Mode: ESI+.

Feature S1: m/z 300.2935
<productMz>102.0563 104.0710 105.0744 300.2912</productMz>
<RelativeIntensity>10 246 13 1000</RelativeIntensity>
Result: Ion formula C18H38NO2+; adduct and structure open. Likely class: Carboxylic acids and derivatives. Confidence 1.00. RT 442 s.
Assigned peaks: 300.2912: precursor; 104.0710: C4H10NO2+; 102.0563: C4H8NO2+
Candidates for C18H37NO2 [M+H]+, with the chance of each: 2-[dimethyl(tetradecyl)azaniumyl]acetate, CCCCCCCCCCCCCC[N+](C)(C)CC(=O)[O-], p=0.30; something else, p=0.70

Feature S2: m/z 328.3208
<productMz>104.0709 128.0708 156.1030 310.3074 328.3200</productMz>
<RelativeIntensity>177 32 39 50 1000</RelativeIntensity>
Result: Ion formula C20H42NO2+; adduct and structure open. Confidence 0.99. RT 490 s.
Assigned peaks: 328.3200: precursor; 310.3074: C20H40NO+ loss of H2O; 104.0709: C4H10NO2+
Candidates for C20H41NO2 [M+H]+, with the chance of each: carboxymethyl-hexadecyl-dimethylazanium, CCCCCCCCCCCCCCCC[N+](C)(C)CC(=O)[O-], p=0.11; something else, p=0.89

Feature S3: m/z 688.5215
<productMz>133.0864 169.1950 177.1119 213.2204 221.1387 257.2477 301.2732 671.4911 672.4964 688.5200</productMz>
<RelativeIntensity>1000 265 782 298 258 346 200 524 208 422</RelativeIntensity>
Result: Ion formula C34H74NO12+; adduct and structure open. Confidence 0.99. RT 514 s.
Assigned peaks: 688.5200: precursor; 671.4911: C34H71O12+ loss of NH3; 301.2732: C18H37O3+; 257.2477: C16H33O2+; 221.1387: C10H21O5+; 213.2204: C14H29O+; 169.1950: C12H25+

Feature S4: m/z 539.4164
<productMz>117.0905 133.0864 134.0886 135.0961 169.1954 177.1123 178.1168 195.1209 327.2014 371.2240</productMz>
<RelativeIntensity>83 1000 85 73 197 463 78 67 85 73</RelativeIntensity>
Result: Likely formula C28H58O9 ([M+H]+, ion C28H59O9+). Confidence 0.92. RT 518 s.
Assigned peaks: 371.2240: C16H35O9+; 327.2014: C14H31O8+; 195.1209: C8H19O5+; 169.1954: C12H25+; 117.0905: C6H13O2+
Candidates for C28H58O9 [M+H]+, with the chance of each: Octaethylene glycol monododecyl ether, CCCCCCCCCCCCOCCOCCOCCOCCOCCOCCOCCOCCO, p=0.51; CC(C)CC(C)CC(CC(C)C)OCCOCCOCCOCCOCCOCCOCCOCCO, p=0.05; something else, p=0.44

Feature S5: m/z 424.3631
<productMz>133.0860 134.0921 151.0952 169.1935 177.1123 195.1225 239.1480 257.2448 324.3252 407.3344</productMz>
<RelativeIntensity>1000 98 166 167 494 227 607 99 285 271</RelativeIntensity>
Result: Ion formula C22H50NO6+; adduct and structure open. Likely class: Organooxygen compounds. Confidence 0.98. RT 524 s.
Assigned peaks: 407.3344: C22H47O6+ loss of NH3; 324.3252: C21H42NO+; 239.1480: C10H23O6+; 195.1225: C8H19O5+; 169.1935: C12H25+; 151.0952: C6H15O4+

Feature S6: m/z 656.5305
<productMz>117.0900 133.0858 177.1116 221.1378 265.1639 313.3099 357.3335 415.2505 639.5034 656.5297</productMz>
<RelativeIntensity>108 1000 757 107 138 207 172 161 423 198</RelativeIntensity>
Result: Likely formula C34H70O10 ([M+NH4]+, ion C34H74NO10+). Likely class: Organooxygen compounds. Confidence 0.99. RT 626 s.
Assigned peaks: 656.5297: precursor; 639.5034: C34H71O10+ loss of NH3; 415.2505: C18H39O10+; 357.3335: C22H45O3+; 313.3099: C20H41O2+; 265.1639: C12H25O6+; 117.0900: C6H13O2+
Candidates for C34H70O10 [M+NH4]+, with the chance of each: CCCCCCCCCCCCCCCCOCCOCCOCCOCCOCCOCCOCCOCCOCCO, p=0.43; something else, p=0.57

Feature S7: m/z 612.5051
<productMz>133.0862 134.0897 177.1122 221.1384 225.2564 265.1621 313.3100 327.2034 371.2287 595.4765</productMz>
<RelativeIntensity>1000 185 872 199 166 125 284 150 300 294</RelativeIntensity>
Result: Likely formula C32H66O9 ([M+NH4]+, ion C32H70NO9+). Likely class: Organooxygen compounds. Confidence 0.98. RT 627 s.
Assigned peaks: 595.4765: C32H67O9+ loss of NH3; 371.2287: C16H35O9+; 327.2034: C14H31O8+; 313.3100: C20H41O2+; 265.1621: C12H25O6+; 225.2564: C16H33+
Candidates for C32H66O9 [M+NH4]+, with the chance of each: CCCCCCCCCCCCCCCCOCCOCCOCCOCCOCCOCCOCCOCCO, p=0.48; something else, p=0.52

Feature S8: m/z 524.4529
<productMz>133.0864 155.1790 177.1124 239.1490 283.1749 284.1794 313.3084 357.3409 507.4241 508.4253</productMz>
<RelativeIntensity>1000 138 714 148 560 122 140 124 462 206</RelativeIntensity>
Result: Ion formula C28H62NO7+; adduct and structure open. Confidence 0.99. RT 632 s.
Assigned peaks: 507.4241: C28H59O7+ loss of NH3; 283.1749: C12H27O7+; 239.1490: C10H23O6+; 155.1790: C11H23+

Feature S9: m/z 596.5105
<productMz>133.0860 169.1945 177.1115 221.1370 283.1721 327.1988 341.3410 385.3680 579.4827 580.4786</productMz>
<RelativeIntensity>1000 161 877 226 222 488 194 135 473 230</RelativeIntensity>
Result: Ion formula C32H70NO8+; adduct and structure open. Likely class: Organooxygen compounds. Confidence 0.99. RT 680 s.
Assigned peaks: 580.4786: C31H66NO8+ loss of CH4; 579.4827: C32H67O8+ loss of NH3; 169.1945: C12H25+

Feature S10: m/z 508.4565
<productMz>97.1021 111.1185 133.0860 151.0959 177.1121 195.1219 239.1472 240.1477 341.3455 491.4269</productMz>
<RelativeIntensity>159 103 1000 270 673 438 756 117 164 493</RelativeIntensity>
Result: Likely formula C28H58O6 ([M+NH4]+, ion C28H62NO6+). Likely class: Organooxygen compounds. Confidence 0.98. RT 684 s.
Assigned peaks: 491.4269: C28H59O6+ loss of NH3; 239.1472: C10H23O6+; 195.1219: C8H19O5+; 151.0959: C6H15O4+; 111.1185: C8H15+; 97.1021: C7H13+
Candidates for C28H58O6 [M+NH4]+, with the chance of each: 2-[2-[2-[2-(2-octadecoxyethoxy)ethoxy]ethoxy]ethoxy]ethanol, CCCCCCCCCCCCCCCCCCOCCOCCOCCOCCOCCO, p=0.44; something else, p=0.56

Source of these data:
Source given for the study: Homo sapiens
Instrument: maXis
Preparation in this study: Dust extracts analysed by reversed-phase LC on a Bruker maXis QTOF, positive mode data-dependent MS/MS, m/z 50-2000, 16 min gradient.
Material: child mattress dust
Health: no asthma
Project: Mattress Dust
Keywords: asthma
